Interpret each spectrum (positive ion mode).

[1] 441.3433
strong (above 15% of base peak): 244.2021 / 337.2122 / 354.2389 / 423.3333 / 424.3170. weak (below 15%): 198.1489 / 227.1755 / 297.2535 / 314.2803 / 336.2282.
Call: Ion C23H45N4O4+, likely [M+H]+ of C23H44N4O4; structure open. Estimated probability 0.99. Observed at 45.8 min.
Peak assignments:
198.1489 = C11H20NO2+
244.2021 = C12H26N3O2+
297.2535 = C17H33N2O2+
314.2803 = C17H36N3O2+
354.2389 = C18H32N3O4+ loss of C5H13N
423.3333 = C23H43N4O3+ loss of H2O
424.3170 = C23H42N3O4+ loss of NH3

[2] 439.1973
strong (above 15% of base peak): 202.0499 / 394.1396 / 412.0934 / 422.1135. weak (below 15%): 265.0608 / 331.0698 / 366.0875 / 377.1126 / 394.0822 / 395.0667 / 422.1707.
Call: No confident match or formula. Observed at 50.0 min.

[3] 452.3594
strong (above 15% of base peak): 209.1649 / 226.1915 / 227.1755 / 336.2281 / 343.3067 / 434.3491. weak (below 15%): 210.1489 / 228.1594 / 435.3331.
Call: Ion C24H46N5O3+, likely [M+H]+ of C24H45N5O3; structure open. Estimated probability 0.76. Observed at 43.0 min.
Peak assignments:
209.1649 = C12H21N2O+
210.1489 = C12H20NO2+
226.1915 = C12H24N3O+
227.1755 = C12H23N2O2+
228.1594 = C12H22NO3+
336.2281 = C18H30N3O3+
343.3067 = C18H39N4O2+
434.3491 = C24H44N5O2+ loss of H2O
435.3331 = C24H43N4O3+ loss of NH3

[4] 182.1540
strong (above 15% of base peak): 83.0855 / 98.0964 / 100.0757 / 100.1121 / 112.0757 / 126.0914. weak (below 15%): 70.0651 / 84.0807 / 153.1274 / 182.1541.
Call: Ion C11H20NO+, likely [M+H]+ of C11H19NO; structure open. Estimated probability 0.91. Observed at 49.0 min.
Peak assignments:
83.0855 = C6H11+ loss of C5H9NO
84.0807 = C5H10N+ loss of C6H10O
98.0964 = C6H12N+ loss of C5H8O
100.0757 = C5H10NO+ loss of C6H10
100.1121 = C6H14N+ loss of C5H6O
112.0757 = C6H10NO+ loss of C5H10
126.0914 = C7H12NO+ loss of C4H8
153.1274 = C10H17O+ loss of CH3N
182.1541 = precursor

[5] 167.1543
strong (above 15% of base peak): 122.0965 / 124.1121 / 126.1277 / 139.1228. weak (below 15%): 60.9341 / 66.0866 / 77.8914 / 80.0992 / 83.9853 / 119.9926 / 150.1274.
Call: Ion formula C10H19N2+; adduct and structure open. Estimated probability 1.00. Observed at 67.3 min.
Peak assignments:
122.0965 = C8H12N+ loss of C2H7N
124.1121 = C8H14N+ loss of C2H5N
126.1277 = C8H16N+ loss of C2H3N
139.1228 = C8H15N2+ loss of C2H4
150.1274 = C10H16N+ loss of NH3

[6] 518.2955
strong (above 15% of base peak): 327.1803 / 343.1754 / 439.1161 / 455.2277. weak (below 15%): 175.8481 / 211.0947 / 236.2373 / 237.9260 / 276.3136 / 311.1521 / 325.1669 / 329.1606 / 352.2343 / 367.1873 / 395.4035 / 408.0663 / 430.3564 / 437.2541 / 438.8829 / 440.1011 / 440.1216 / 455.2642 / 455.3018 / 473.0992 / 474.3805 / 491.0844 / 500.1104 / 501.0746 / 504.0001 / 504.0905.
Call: Unknown. Observed at 59.4 min.

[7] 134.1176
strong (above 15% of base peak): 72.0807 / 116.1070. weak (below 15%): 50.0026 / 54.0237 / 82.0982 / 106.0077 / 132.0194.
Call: Ion C6H16NO2+, likely [M+H]+ of C6H15NO2; structure open. Class: Organonitrogen compounds. Estimated probability 0.96. Observed at 71.8 min.
Peak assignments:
72.0807 = C4H10N+ loss of C2H6O2
116.1070 = C6H14NO+ loss of H2O

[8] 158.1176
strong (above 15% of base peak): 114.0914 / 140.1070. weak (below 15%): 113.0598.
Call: Ion C8H16NO2+, likely [M+H]+ of C8H15NO2; structure open. Estimated probability 0.89. Observed at 56.4 min.
Peak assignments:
113.0598 = C6H9O2+ loss of C2H7N
114.0914 = C6H12NO+ loss of C2H4O
140.1070 = C8H14NO+ loss of H2O

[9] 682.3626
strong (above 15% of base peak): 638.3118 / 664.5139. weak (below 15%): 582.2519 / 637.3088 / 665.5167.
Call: No confident match or formula. Observed at 68.7 min.

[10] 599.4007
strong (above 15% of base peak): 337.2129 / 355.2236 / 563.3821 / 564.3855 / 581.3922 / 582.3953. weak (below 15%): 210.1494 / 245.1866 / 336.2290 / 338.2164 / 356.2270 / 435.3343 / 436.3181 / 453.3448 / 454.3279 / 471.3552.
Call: Ion C30H55N4O8+, likely [M+H]+ of C30H54N4O8; structure open. Estimated probability 0.98. Observed at 42.7 min.
Chance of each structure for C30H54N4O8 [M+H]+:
13% O=C(O)CCCCC(=O)NCCCCCCNC(=O)CCCCC(=O)NCCCCCCNC(=O)CCCCC(=O)O (in silico)
5% O=C(O)CCCCCNC(=O)CCCCCNC(=O)CCCCCNC(=O)CCCCCNC(=O)CCCCC(=O)O
3% O=C(O)CCCCCNC(=O)CCCCCNC(=O)CCCCC(=O)NCCCCCC(=O)NCCCCCC(=O)O
79% not listed
Peak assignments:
210.1494 = C12H20NO2+
245.1866 = C12H25N2O3+
336.2290 = C18H30N3O3+
337.2129 = C18H29N2O4+
355.2236 = C18H31N2O5+
453.3448 = C24H45N4O4+
454.3279 = C24H44N3O5+
563.3821 = C30H51N4O6+ loss of 2 H2O
581.3922 = C30H53N4O7+ loss of H2O

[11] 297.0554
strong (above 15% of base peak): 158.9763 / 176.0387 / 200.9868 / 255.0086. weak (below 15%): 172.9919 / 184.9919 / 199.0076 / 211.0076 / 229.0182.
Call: [M+H]+, C14H14Cl2N2O, C=CCOC(Cn1ccnc1)c1ccc(Cl)cc1Cl, imazalil [level 2]. Observed at 53.7 min.
Peak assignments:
158.9763 = C7H5Cl2+
172.9919 = C8H7Cl2+
176.0387 = C11H9Cl+•
184.9919 = C9H7Cl2+
199.0076 = C10H9Cl2+ loss of C4H6N2O
200.9868 = C9H7Cl2O+ loss of C5H8N2
211.0076 = C11H9Cl2+ loss of C3H6N2O
229.0182 = C11H11Cl2O+ loss of C3H4N2
255.0086 = C11H9Cl2N2O+ loss of C3H6

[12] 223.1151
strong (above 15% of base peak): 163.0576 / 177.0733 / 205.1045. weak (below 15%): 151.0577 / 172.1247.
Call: Ion C13H19OS+, likely [M+H]+ of C13H18OS; structure open. Estimated probability 0.89. Observed at 57.1 min.
Peak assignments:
151.0577 = C9H11S+ loss of C4H8O
163.0576 = C10H11S+ loss of C3H8O
172.1247 = C13H16+•
177.0733 = C11H13S+ loss of C2H6O
205.1045 = C13H17S+ loss of H2O

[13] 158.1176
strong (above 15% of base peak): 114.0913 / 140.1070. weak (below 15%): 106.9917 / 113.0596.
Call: Ion C8H16NO2+, likely [M+H]+ of C8H15NO2; structure open. Estimated probability 0.89. Observed at 70.9 min.
Peak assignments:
113.0596 = C6H9O2+ loss of C2H7N
114.0913 = C6H12NO+ loss of C2H4O
140.1070 = C8H14NO+ loss of H2O

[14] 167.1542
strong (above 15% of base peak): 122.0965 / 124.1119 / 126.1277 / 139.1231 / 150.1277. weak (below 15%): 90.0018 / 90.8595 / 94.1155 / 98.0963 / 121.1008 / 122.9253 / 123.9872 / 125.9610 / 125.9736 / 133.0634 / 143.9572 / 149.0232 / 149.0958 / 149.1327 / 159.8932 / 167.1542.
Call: Ion formula C10H19N2+; adduct and structure open. Estimated probability 1.00. Observed at 66.3 min.
Peak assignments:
98.0963 = C6H12N+ loss of C4H7N
121.1008 = C9H13+ loss of CH6N2
122.0965 = C8H12N+ loss of C2H7N
124.1119 = C8H14N+ loss of C2H5N
126.1277 = C8H16N+ loss of C2H3N
139.1231 = C8H15N2+ loss of C2H4
150.1277 = C10H16N+ loss of NH3
167.1542 = precursor

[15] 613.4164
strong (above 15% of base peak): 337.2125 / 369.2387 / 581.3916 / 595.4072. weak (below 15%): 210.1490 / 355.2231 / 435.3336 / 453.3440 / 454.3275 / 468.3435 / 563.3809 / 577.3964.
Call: Ion C31H57N4O8+, likely [M+H]+ of C31H56N4O8; structure open. Class: Fatty Acyls. Estimated probability 0.96. Observed at 47.8 min.
Chance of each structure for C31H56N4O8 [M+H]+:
16% COC(=O)CCCCC(=O)NCCCCCCNC(=O)CCCCC(=O)NCCCCCCNC(=O)CCCCC(=O)O (in silico)
84% not listed
Peak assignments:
210.1490 = C12H20NO2+
337.2125 = C18H29N2O4+
355.2231 = C18H31N2O5+
369.2387 = C19H33N2O5+
454.3275 = C24H44N3O5+
468.3435 = C25H46N3O5+
563.3809 = C30H51N4O6+ loss of CH6O2
577.3964 = C31H53N4O6+ loss of 2 H2O
581.3916 = C30H53N4O7+ loss of CH4O
595.4072 = C31H55N4O7+ loss of H2O

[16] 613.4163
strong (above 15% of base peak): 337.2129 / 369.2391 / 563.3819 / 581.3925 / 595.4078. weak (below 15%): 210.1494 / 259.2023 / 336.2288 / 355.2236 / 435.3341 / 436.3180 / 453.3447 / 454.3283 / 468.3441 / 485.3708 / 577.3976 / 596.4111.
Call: Ion C31H57N4O8+, likely [M+H]+ of C31H56N4O8; structure open. Estimated probability 0.97. Observed at 46.7 min.
Chance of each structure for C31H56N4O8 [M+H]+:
16% COC(=O)CCCCC(=O)NCCCCCCNC(=O)CCCCC(=O)NCCCCCCNC(=O)CCCCC(=O)O (in silico)
84% not listed
Peak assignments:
210.1494 = C12H20NO2+
259.2023 = C13H27N2O3+
336.2288 = C18H30N3O3+
337.2129 = C18H29N2O4+
355.2236 = C18H31N2O5+
369.2391 = C19H33N2O5+
436.3180 = C24H42N3O4+
454.3283 = C24H44N3O5+
563.3819 = C30H51N4O6+ loss of CH6O2
577.3976 = C31H53N4O6+ loss of 2 H2O
581.3925 = C30H53N4O7+ loss of CH4O
595.4078 = C31H55N4O7+ loss of H2O

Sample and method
Source given for the study: environmental samples
Mass spectrometer: LTQ Orbitrap Velos Pro
Setting: East Elk stream
Treatment: DBNPA biocide
Microcosm type: biotic
Material: stream water
Health: hydraulic fracturing unimpacted
Time: day 28
Data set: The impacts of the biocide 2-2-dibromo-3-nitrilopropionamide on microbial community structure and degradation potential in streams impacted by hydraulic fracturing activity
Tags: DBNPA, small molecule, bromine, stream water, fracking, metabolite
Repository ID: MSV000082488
